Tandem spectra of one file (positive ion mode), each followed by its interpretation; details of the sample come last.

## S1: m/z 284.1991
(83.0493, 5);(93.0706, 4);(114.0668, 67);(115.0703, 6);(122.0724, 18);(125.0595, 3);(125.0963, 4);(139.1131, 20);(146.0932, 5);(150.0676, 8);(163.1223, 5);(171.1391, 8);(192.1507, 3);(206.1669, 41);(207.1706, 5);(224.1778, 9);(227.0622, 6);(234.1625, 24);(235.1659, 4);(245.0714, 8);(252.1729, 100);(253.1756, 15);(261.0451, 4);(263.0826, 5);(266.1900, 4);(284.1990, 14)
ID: C14H26N3O3+; most likely C14H25N3O3 as [M+H]+. No structure assigned. Retention time: 3.5 min.
Assigned peaks: 284.1990 = C14H26N3O3+ (precursor); 252.1729 = C13H22N3O2+ (loss of CH4O); 234.1625 = C13H20N3O+ (loss of CH6O2); 224.1778 = C12H22N3O+ (loss of C2H4O2); 206.1669 = C12H20N3+ (loss of C2H6O3); 171.1391 = C10H19O2+ (loss of C4H7N3O); 163.1223 = C10H15N2+ (loss of C4H11NO3); 150.0676 = C7H8N3O+ (loss of C7H18O2); 146.0932 = C5H12N3O2+ (loss of C9H14O); 139.1131 = C9H15O+ (loss of C5H11N3O2); 122.0724 = C6H8N3+ (loss of C8H18O3); 114.0668 = C4H8N3O+ (loss of C10H18O2); 83.0493 = C5H7O+

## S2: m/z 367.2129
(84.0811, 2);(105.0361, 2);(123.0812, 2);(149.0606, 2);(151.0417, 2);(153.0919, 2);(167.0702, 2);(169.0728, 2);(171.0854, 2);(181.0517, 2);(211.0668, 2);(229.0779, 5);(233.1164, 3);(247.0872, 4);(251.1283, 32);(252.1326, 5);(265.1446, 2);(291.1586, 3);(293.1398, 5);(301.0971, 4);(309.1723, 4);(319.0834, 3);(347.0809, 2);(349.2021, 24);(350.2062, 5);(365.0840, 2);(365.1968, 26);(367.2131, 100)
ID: Formula C20H30O6 ([M+H]+), rings plus double bonds: 6. No structure assigned. Retention time: 3.8 min.
Assigned peaks: 367.2131 = C20H31O6+ (precursor); 349.2021 = C20H29O5+ (loss of H2O); 309.1723 = C17H25O5+ (loss of C3H6O); 293.1398 = C16H21O5+ (loss of C4H10O); 291.1586 = C17H23O4+ (loss of C3H8O2); 265.1446 = C15H21O4+ (loss of C5H10O2); 251.1283 = C14H19O4+ (loss of C6H12O2); 233.1164 = C14H17O3+ (loss of C6H14O3); 181.0517 = C9H9O4+ (loss of C11H22O2); 169.0728 = C5H13O6+ (loss of C15H18); 167.0702 = C9H11O3+; 153.0919 = C9H13O2+; 149.0606 = C9H9O2+; 123.0812 = C8H11O+

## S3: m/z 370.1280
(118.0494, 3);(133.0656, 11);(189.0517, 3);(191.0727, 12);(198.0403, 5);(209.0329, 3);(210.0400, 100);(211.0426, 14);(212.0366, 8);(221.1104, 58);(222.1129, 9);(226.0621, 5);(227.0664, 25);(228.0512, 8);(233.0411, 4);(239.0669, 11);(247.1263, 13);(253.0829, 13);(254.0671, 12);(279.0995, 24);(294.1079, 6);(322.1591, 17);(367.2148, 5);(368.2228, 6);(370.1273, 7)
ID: Formula only (level 4): C16H20FN3O4S, [M+H]+. Retention time: 4.3 min.
Assigned peaks: 370.1273 = C16H21FN3O4S+ (precursor); 322.1591 = C16H21FN3O3+ (loss of OS); 294.1079 = C14H17FN3OS+ (loss of C2H4O3); 279.0995 = C14H16FN2OS+ (loss of C2H5NO3); 254.0671 = C12H13FNO2S+ (loss of C4H8N2O2); 228.0512 = C10H11FNO2S+ (loss of C6H10N2O2); 226.0621 = C9H9FN3O3+ (loss of C7H12OS); 198.0403 = C9H9FNOS+ (loss of C7H12N2O3)

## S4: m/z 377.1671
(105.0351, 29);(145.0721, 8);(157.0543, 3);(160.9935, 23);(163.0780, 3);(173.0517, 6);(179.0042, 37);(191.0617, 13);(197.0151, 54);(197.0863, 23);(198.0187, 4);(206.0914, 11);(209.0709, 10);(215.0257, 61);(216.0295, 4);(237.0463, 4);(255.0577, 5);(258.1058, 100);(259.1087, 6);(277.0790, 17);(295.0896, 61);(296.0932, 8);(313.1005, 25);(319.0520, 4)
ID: Unassigned. Retention time: 4.6 min.

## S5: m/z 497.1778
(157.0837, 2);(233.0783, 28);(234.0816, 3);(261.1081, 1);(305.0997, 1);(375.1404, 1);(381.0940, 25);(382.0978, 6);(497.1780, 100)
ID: C25H30NaO9+; most likely C25H30O9 as [M+Na]+. No structure assigned. Retention time: 5.6 min.
Assigned peaks: 497.1780 = C25H30NaO9+ (precursor); 381.0940 = C19H18NaO7+ (loss of C6H12O2); 261.1081 = C13H18NaO4+; 233.0783 = C11H14NaO4+; 157.0837 = C6H14NaO3+

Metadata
Species: Homo sapiens
Instrument: impact
Extract: methanol-water (1:1)
Clinical group: healthy
Material: feces
Method: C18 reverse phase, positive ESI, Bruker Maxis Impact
Title: SEED Grants - - Fecal
MassIVE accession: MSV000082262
